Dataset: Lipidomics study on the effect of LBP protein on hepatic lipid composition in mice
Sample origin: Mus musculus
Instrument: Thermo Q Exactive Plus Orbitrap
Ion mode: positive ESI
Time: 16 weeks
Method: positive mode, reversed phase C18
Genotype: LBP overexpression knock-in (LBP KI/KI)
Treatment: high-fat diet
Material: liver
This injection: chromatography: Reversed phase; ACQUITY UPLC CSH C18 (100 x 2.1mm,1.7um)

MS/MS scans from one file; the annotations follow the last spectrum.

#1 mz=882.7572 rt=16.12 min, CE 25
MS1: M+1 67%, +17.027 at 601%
882.7639 -- 21 = C56H100NO6+ precursor
623.5069 -- 20 = C41H67O4+
611.5040 -- 37
601.5200 -- 21
597.4899 -- 52
589.5214 -- 30
587.5043 -- 56
585.4902 -- 48
583.4688 -- 21
580.5412 -- 28
573.4901 -- 41
561.4892 -- 100
535.4738 -- 23
337.2750 -- 24
325.2750 -- 22
203.1805 -- 21 = C15H23+
161.1332 -- 19 = C12H17+
135.1175 -- 27 = C10H15+
123.1177 -- 23 = C9H15+
121.1018 -- 38
109.1018 -- 35 = C8H13+
107.0862 -- 20 = C8H11+
97.1019 -- 21 = C7H13+
95.0863 -- 60 = C7H11+
93.0706 -- 21 = C7H9+
91.0549 -- 21 = C7H7+
83.0865 -- 22 = C6H11+
81.0708 -- 53 = C6H9+
#2 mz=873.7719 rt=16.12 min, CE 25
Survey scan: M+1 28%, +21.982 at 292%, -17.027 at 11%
856.7380 -- 6
602.5154 -- 48
601.5126 -- 60 = C38H67NO4+•
600.5081 -- 27
599.5056 -- 6 = C34H67N2O6+
576.4995 -- 68
575.4961 -- 100 = C36H65NO4+•
574.4922 -- 49
573.4886 -- 14 = C32H65N2O6+
264.2416 -- 9
263.2373 -- 9
238.2260 -- 5
237.2219 -- 6
149.1334 -- 6 = C11H17+
135.1173 -- 10 = C10H15+
123.1173 -- 10 = C9H15+
122.1053 -- 5
121.1019 -- 9
110.1053 -- 6
109.1019 -- 9 = C8H13+
107.0863 -- 8 = C8H11+
97.1020 -- 6 = C7H13+
96.0896 -- 9
95.0863 -- 20 = C7H11+
93.0707 -- 8 = C7H9+
83.0863 -- 10 = C6H11+
82.0740 -- 8
81.0708 -- 25 = C6H9+
#3 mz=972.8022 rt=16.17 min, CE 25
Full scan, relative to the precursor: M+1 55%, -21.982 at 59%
677.5579 -- 25 = C45H73O4+
675.5374 -- 46
673.5212 -- 30
651.5366 -- 48
625.5217 -- 55
623.5020 -- 26
599.5067 -- 100 = C39H67O4+
337.2754 -- 32 = C21H37O3+
171.1174 -- 25 = C13H15+
161.1329 -- 26 = C12H17+
159.1175 -- 26 = C12H15+
147.1174 -- 31 = C11H15+
145.1016 -- 30 = C11H13+
135.1172 -- 39 = C10H15+
133.1019 -- 48 = C10H13+
131.0862 -- 39 = C10H11+
121.1018 -- 60
119.0862 -- 39 = C9H11+
117.0708 -- 30 = C9H9+
109.1020 -- 44 = C8H13+
107.0862 -- 40 = C8H11+
105.0706 -- 36 = C8H9+
95.0863 -- 85 = C7H11+
93.0707 -- 53 = C7H9+
91.0552 -- 52 = C7H7+
83.0864 -- 29 = C6H11+
81.0708 -- 87 = C6H9+
79.0552 -- 38 = C6H7+
#4 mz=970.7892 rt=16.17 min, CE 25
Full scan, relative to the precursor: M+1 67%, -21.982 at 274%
902.7301 -- 94 = C58H96NO6+ loss of C5H8
697.5166 -- 16
649.5219 -- 62 = C43H69O4+
627.5342 -- 15
625.5229 -- 100 = C41H69O4+
623.5062 -- 27 = C41H67O4+
339.2909 -- 45 = C21H39O3+
269.2269 -- 17
203.1803 -- 31 = C15H23+
201.1646 -- 15 = C15H21+
171.1174 -- 14 = C13H15+
159.1175 -- 17 = C12H15+
157.1015 -- 15 = C12H13+
145.1017 -- 21 = C11H13+
135.1175 -- 19 = C10H15+
133.1015 -- 26 = C10H13+
131.0863 -- 31 = C10H11+
121.1020 -- 26
119.0862 -- 37 = C9H11+
117.0708 -- 20 = C9H9+
109.1019 -- 23 = C8H13+
107.0862 -- 18 = C8H11+
105.0708 -- 30 = C8H9+
95.0864 -- 39 = C7H11+
93.0707 -- 26 = C7H9+
91.0550 -- 42 = C7H7+
81.0708 -- 35 = C6H9+
79.0552 -- 26 = C6H7+
#5 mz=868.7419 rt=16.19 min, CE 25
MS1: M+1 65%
623.5056 -- 26
603.5367 -- 8
595.4743 -- 30
577.5217 -- 7 = C37H69O4+
523.4738 -- 100
313.2738 -- 8
311.2369 -- 8
293.2272 -- 7
285.2445 -- 6 = C17H33O3+
239.2376 -- 8
211.2064 -- 8
171.1175 -- 5 = C13H15+
159.1173 -- 5 = C12H15+
145.1017 -- 5 = C11H13+
133.1016 -- 5 = C10H13+
131.0860 -- 7 = C10H11+
123.1174 -- 8 = C9H15+
121.1018 -- 6
119.0862 -- 7 = C9H11+
109.1019 -- 12 = C8H13+
105.0706 -- 5 = C8H9+
97.1021 -- 5 = C7H13+
95.0863 -- 20 = C7H11+
93.0707 -- 6 = C7H9+
91.0551 -- 7 = C7H7+
85.1021 -- 9 = C6H13+
83.0864 -- 8 = C6H11+
81.0708 -- 14 = C6H9+
#6 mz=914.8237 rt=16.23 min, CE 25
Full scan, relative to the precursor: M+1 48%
603.5375 -- 57 = C39H71O4+
88.1130 -- 100
#7 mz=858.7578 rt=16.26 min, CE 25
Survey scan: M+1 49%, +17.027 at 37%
601.5222 -- 5 = C39H69O4+
599.5060 -- 6
587.5058 -- 100
575.5060 -- 4 = C37H67O4+
573.4900 -- 92
561.4901 -- 93
559.4744 -- 10
263.2383 -- 10 = C18H31O+
251.2383 -- 7 = C17H31O+
245.2270 -- 4
237.2224 -- 9 = C16H29O+
163.1487 -- 5 = C12H19+
149.1331 -- 7 = C11H17+
137.1331 -- 6 = C10H17+
135.1176 -- 13 = C10H15+
123.1176 -- 9 = C9H15+
121.1019 -- 12
111.1177 -- 5 = C8H15+
109.1021 -- 13 = C8H13+
107.0864 -- 5 = C8H11+
97.1021 -- 8 = C7H13+
95.0864 -- 22 = C7H11+
93.0708 -- 5 = C7H9+
83.0865 -- 10 = C6H11+
81.0708 -- 21 = C6H9+
#8 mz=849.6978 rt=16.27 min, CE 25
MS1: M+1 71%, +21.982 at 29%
849.6969 -- 100 = C53H94NaO6+ precursor
621.4902 -- 1 = C39H66NaO4+
599.5084 -- 1 = C39H67O4+
597.4876 -- 3
595.4727 -- 4 = C37H64NaO4+
593.4573 -- 7 = C37H62NaO4+
578.5259 -- 1
577.5205 -- 1 = C35H70NaO4+
576.5082 -- 1
575.5046 -- 2 = C35H68NaO4+
573.4922 -- 1
571.4735 -- 5 = C35H64NaO4+
569.4562 -- 1
567.4428 -- 1 = C35H60NaO4+
550.4948 -- 1
549.4904 -- 2
547.4736 -- 1 = C33H64NaO4+
545.4593 -- 1
313.2760 -- 1 = C19H37O3+
123.1178 -- 1 = C9H15+
121.1020 -- 1
109.1022 -- 1 = C8H13+
95.0864 -- 1 = C7H11+
93.0709 -- 1 = C7H9+
83.0864 -- 1 = C6H11+
81.0709 -- 1 = C6H9+
#9 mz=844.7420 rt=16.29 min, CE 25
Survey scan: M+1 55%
577.5208 -- 18
575.5054 -- 100
573.4902 -- 49
571.4743 -- 63
549.4899 -- 56
547.4740 -- 27
545.4582 -- 23
313.2746 -- 21
311.2587 -- 11
261.2220 -- 10
243.2117 -- 11
239.2379 -- 7
237.2223 -- 6 = C16H29O+
163.1487 -- 13 = C12H19+
149.1328 -- 8 = C11H17+
137.1334 -- 7 = C10H17+
135.1176 -- 12 = C10H15+
123.1176 -- 11 = C9H15+
121.1019 -- 18
109.1020 -- 13 = C8H13+
107.0861 -- 8 = C8H11+
97.1021 -- 9 = C7H13+
95.0864 -- 26 = C7H11+
93.0708 -- 12 = C7H9+
85.1021 -- 7 = C6H13+
83.0865 -- 12 = C6H11+
81.0708 -- 24 = C6H9+
79.0552 -- 6 = C6H7+
#10 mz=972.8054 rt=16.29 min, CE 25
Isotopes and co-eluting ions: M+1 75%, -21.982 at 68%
673.5220 -- 25 = C45H69O4+
651.5380 -- 22 = C43H71O4+
649.5214 -- 28
627.5374 -- 100
625.5209 -- 26
339.2910 -- 14 = C21H39O3+
265.2539 -- 8 = C18H33O+
203.1803 -- 10 = C15H23+
163.1488 -- 10 = C12H19+
159.1174 -- 10 = C12H15+
147.1174 -- 9 = C11H15+
145.1020 -- 12 = C11H13+
135.1174 -- 14 = C10H15+
133.1019 -- 15 = C10H13+
131.0862 -- 15 = C10H11+
121.1019 -- 23
119.0863 -- 15 = C9H11+
117.0706 -- 12 = C9H9+
109.1020 -- 17 = C8H13+
107.0863 -- 16 = C8H11+
105.0708 -- 12 = C8H9+
97.1021 -- 8 = C7H13+
95.0864 -- 30 = C7H11+
93.0708 -- 22 = C7H9+
91.0551 -- 18 = C7H7+
83.0865 -- 10 = C6H11+
81.0708 -- 31 = C6H9+
79.0552 -- 16 = C6H7+
#11 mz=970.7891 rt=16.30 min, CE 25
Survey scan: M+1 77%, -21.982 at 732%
902.7318 -- 100 = C58H96NO6+ loss of C5H8
697.5237 -- 18 = C47H69O4+
625.5223 -- 55 = C41H69O4+
623.5063 -- 63 = C41H67O4+
313.2785 -- 14 = C22H35N+•
311.2383 -- 6 = C22H31O+
295.2437 -- 6 = C22H31+
201.1651 -- 6 = C15H21+
171.1180 -- 6 = C13H15+
159.1171 -- 7
147.1178 -- 7 = C11H15+
145.1020 -- 9 = C11H13+
133.1018 -- 9 = C10H13+
131.0862 -- 14 = C10H11+
121.1023 -- 9
119.0863 -- 13 = C9H11+
117.0705 -- 11 = C9H9+
109.1022 -- 9 = C8H13+
107.0863 -- 9 = C8H11+
105.0708 -- 10 = C8H9+
102.1287 -- 7
95.0864 -- 17 = C7H11+
93.0708 -- 11 = C7H9+
91.0551 -- 17 = C7H7+
88.1130 -- 18
83.0862 -- 8 = C6H11+
81.0709 -- 16 = C6H9+
79.0549 -- 13 = C6H7+
#12 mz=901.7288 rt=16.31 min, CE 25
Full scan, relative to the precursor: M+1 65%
901.7284 -- 100 = C57H98NaO6+ precursor
647.5042 -- 2 = C41H68NaO4+
645.4886 -- 4 = C41H66NaO4+
625.5178 -- 1
623.5048 -- 5 = C39H68NaO4+
621.4889 -- 4 = C39H66NaO4+
619.4725 -- 3 = C39H64NaO4+
601.5180 -- 1
599.5073 -- 1
597.4894 -- 4 = C37H66NaO4+
595.4732 -- 1 = C37H64NaO4+
575.5074 -- 2
571.4747 -- 1
549.4886 -- 1 = C33H66NaO4+
135.1181 -- 1 = C10H15+
121.1015 -- 1
109.1020 -- 1 = C8H13+
97.1020 -- 1 = C7H13+
95.0866 -- 1 = C7H11+
81.0708 -- 1 = C6H9+
#13 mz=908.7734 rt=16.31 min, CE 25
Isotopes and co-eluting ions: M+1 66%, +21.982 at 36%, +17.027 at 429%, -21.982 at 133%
649.5231 -- 28 = C43H69O4+
611.5064 -- 33 = C40H67O4+
609.4893 -- 33
607.5639 -- 22
603.5349 -- 27
601.5201 -- 30
589.5222 -- 87 = C38H69O4+
587.5054 -- 29
575.5062 -- 39 = C37H67O4+
563.5052 -- 61
561.4904 -- 100 = C36H65O4+
339.2897 -- 20
337.2754 -- 20 = C21H37O3+
201.1642 -- 21
135.1175 -- 24 = C10H15+
133.1018 -- 24 = C10H13+
131.0860 -- 18 = C10H11+
123.1175 -- 22 = C9H15+
121.1021 -- 30
119.0866 -- 20 = C9H11+
109.1021 -- 34 = C8H13+
107.0865 -- 18 = C8H11+
97.1021 -- 21 = C7H13+
95.0864 -- 62 = C7H11+
93.0709 -- 26 = C7H9+
91.0550 -- 23 = C7H7+
83.0865 -- 27 = C6H11+
81.0708 -- 53 = C6H9+
#14 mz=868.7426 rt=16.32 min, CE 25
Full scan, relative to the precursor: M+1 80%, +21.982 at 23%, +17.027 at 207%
868.7372 -- 13 = C55H98NO6+ precursor
851.7072 -- 9
595.4736 -- 22
577.5220 -- 100 = C37H69O4+
575.5091 -- 22 = C37H67O4+
569.4554 -- 12
339.2892 -- 10
313.2740 -- 11
257.1910 -- 66
239.1799 -- 14
229.1962 -- 19 = C17H25+
215.1806 -- 26 = C16H23+
173.1329 -- 12
161.1327 -- 9
145.1015 -- 13 = C11H13+
135.1176 -- 10 = C10H15+
131.0864 -- 14 = C10H11+
121.1019 -- 12
119.0858 -- 10 = C9H11+
117.0706 -- 11 = C9H9+
109.1019 -- 12 = C8H13+
105.0707 -- 9 = C8H9+
95.0864 -- 25 = C7H11+
93.0706 -- 9 = C7H9+
91.0551 -- 10 = C7H7+
83.0863 -- 10 = C6H11+
81.0710 -- 18 = C6H9+
79.0550 -- 10 = C6H7+
#15 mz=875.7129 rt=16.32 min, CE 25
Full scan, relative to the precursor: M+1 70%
875.7130 -- 100 = C55H96NaO6+ precursor
647.5024 -- 1
621.4870 -- 2
619.4724 -- 6 = C39H64NaO4+
601.5204 -- 1 = C37H70NaO4+
599.5060 -- 2
597.4893 -- 4 = C37H66NaO4+
595.4705 -- 2
593.4568 -- 2 = C37H62NaO4+
577.5168 -- 2
575.5045 -- 2 = C35H68NaO4+
573.4902 -- 1 = C35H66NaO4+
571.4720 -- 3
549.4889 -- 2 = C33H66NaO4+
327.2319 -- 1 = C20H32NaO2+
218.9170 -- 1
121.1020 -- 1
109.1019 -- 1 = C8H13+
95.0863 -- 1 = C7H11+
83.0865 -- 1 = C6H11+
81.0709 -- 1 = C6H9+
#16 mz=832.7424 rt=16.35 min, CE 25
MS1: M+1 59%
587.5101 -- 11 = C38H67O4+
577.5206 -- 9
575.5058 -- 81
573.4906 -- 69 = C37H65O4+
563.5062 -- 37 = C36H67O4+
561.4902 -- 100
559.4746 -- 95 = C36H63O4+
549.4907 -- 31 = C35H65O4+
547.4747 -- 29 = C35H63O4+
537.4908 -- 20 = C34H65O4+
535.4747 -- 81 = C34H63O4+
533.4585 -- 30
337.2757 -- 9 = C21H37O3+
313.2743 -- 13
311.2587 -- 9
263.2384 -- 8 = C18H31O+
149.1334 -- 11 = C11H17+
137.1329 -- 9 = C10H17+
135.1176 -- 16 = C10H15+
123.1176 -- 17 = C9H15+
121.1020 -- 20
109.1021 -- 24 = C8H13+
97.1021 -- 13 = C7H13+
95.0865 -- 35 = C7H11+
93.0709 -- 8 = C7H9+
85.1024 -- 8 = C6H13+
83.0864 -- 17 = C6H11+
81.0709 -- 31 = C6H9+
#17 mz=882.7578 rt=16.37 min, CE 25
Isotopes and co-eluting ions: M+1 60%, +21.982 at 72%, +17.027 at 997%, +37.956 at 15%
882.7640 -- 9 = C56H100NO6+ precursor
623.5070 -- 25 = C41H67O4+
609.4896 -- 30
581.5435 -- 6
580.5393 -- 10
577.5210 -- 32
575.5051 -- 7
537.4900 -- 100
313.2744 -- 9
311.2365 -- 8
299.2601 -- 6 = C18H35O3+
293.2280 -- 8 = C22H29+
262.2538 -- 6
239.2378 -- 8
225.2220 -- 7
145.1021 -- 6 = C11H13+
131.0861 -- 8 = C10H11+
123.1177 -- 9 = C9H15+
121.1020 -- 7
109.1021 -- 15 = C8H13+
105.0707 -- 6 = C8H9+
97.1019 -- 9 = C7H13+
95.0864 -- 25 = C7H11+
93.0709 -- 6 = C7H9+
91.0550 -- 8 = C7H7+
85.1021 -- 9 = C6H13+
83.0865 -- 11 = C6H11+
81.0709 -- 18 = C6H9+
#18 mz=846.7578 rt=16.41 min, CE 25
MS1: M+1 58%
575.5055 -- 100
547.4741 -- 47
265.2537 -- 5
237.2224 -- 8 = C16H29O+
135.1175 -- 6 = C10H15+
121.1020 -- 6
109.1021 -- 4 = C8H13+
97.1021 -- 4 = C7H13+
95.0864 -- 8 = C7H11+
83.0854 -- 5 = C6H11+
81.0698 -- 6 = C6H9+
#19 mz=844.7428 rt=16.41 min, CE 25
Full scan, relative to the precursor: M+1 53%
577.5215 -- 100
571.4744 -- 31
545.4590 -- 21 = C35H61O4+
339.2909 -- 5 = C21H39O3+
313.2744 -- 5
265.2538 -- 6 = C18H33O+
239.2380 -- 5 = C16H31O+
233.1910 -- 10 = C16H25O+
215.1808 -- 5 = C16H23+
149.1328 -- 4 = C11H17+
135.1173 -- 5 = C10H15+
123.1177 -- 5 = C9H15+
121.1019 -- 5
109.1021 -- 7 = C8H13+
97.1021 -- 4 = C7H13+
95.0865 -- 11 = C7H11+
83.0865 -- 6 = C6H11+
81.0709 -- 9 = C6H9+
#20 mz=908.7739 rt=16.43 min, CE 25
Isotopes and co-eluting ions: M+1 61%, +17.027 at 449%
649.5186 -- 8
635.5059 -- 18
623.5070 -- 17 = C41H67O4+
609.4908 -- 9 = C40H65O4+
577.5225 -- 5 = C37H69O4+
563.5055 -- 100
313.2752 -- 6 = C19H37O3+
311.2368 -- 7
293.2277 -- 6 = C22H29+
227.1804 -- 5 = C17H23+
145.1019 -- 5 = C11H13+
135.1177 -- 7 = C10H15+
133.1019 -- 5 = C10H13+
131.0860 -- 7 = C10H11+
123.1177 -- 5 = C9H15+
121.1019 -- 9
119.0864 -- 5 = C9H11+
109.1020 -- 12 = C8H13+
107.0866 -- 6 = C8H11+
105.0709 -- 5 = C8H9+
102.1285 -- 6 = C6H16N+
97.1022 -- 6 = C7H13+
95.0865 -- 17 = C7H11+
93.0707 -- 6 = C7H9+
91.0550 -- 7 = C7H7+
83.0864 -- 8 = C6H11+
81.0709 -- 14 = C6H9+
79.0551 -- 5 = C6H7+

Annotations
1 (882.7572): [M+NH4]+ of TG 53:6, C56H96O6 (rule-based lipid annotation).
2 (873.7719): The ion is C54H101N2O6+. This ion alone may not settle the call. Confidence 0.91.
3 (972.8022): The ion is C63H106NO6+. Likely class: Glycerolipids. Confidence 1.00.
4 (970.7892): The ion is C63H104NO6+. Likely class: Glycerolipids.
5 (868.7419): [M+NH4]+ of TG 52:6, C55H94O6 (rule-based lipid annotation). Only the total of carbons and double bonds is known.
6 (914.8237): The ion is C58H108NO6+. Confidence 0.91.
7 (858.7578): triacylglycerol; TG 51:4; C54H96O6; [M+NH4]+.
8 (849.6978): Ion formula probably C53H94NaO6+.
9 (844.7420): triacylglycerol; TG 50:4; C53H94O6; [M+NH4]+.
10 (972.8054): triacylglycerol; TG 60:10; C63H102O6; [M+NH4]+. Sum composition; the individual chains are not resolved.
11 (970.7891): The ion is C63H104NO6+. Likely class: Glycerolipids.
12 (901.7288): C57H98NaO6+; most likely C57H98O6 as [M+Na]+. No structure assigned. Likely class: Glycerolipids.
13 (908.7734): The ion is C58H102NO6+. Likely class: Glycerolipids.
14 (868.7426): C55H98NO6+; most likely C55H94O6 as [M+NH4]+. No structure assigned. Likely class: Glycerolipids. Confidence 0.97.
15 (875.7129): C55H96NaO6+; most likely C55H96O6 as [M+Na]+. No structure assigned. Likely class: Glycerolipids.
16 (832.7424): triacylglycerol; TG 49:3; C52H94O6; [M+NH4]+.
17 (882.7578): Lipid: TG 53:6 (C56H96O6, [M+NH4]+).
18 (846.7578): [M+NH4]+ of TG 50:3, C53H96O6 (rule-based lipid annotation).
19 (844.7428): [M+NH4]+ of TG 50:4, C53H94O6 (rule-based lipid annotation).
20 (908.7739): triacylglycerol; TG 55:7; C58H98O6; [M+NH4]+.
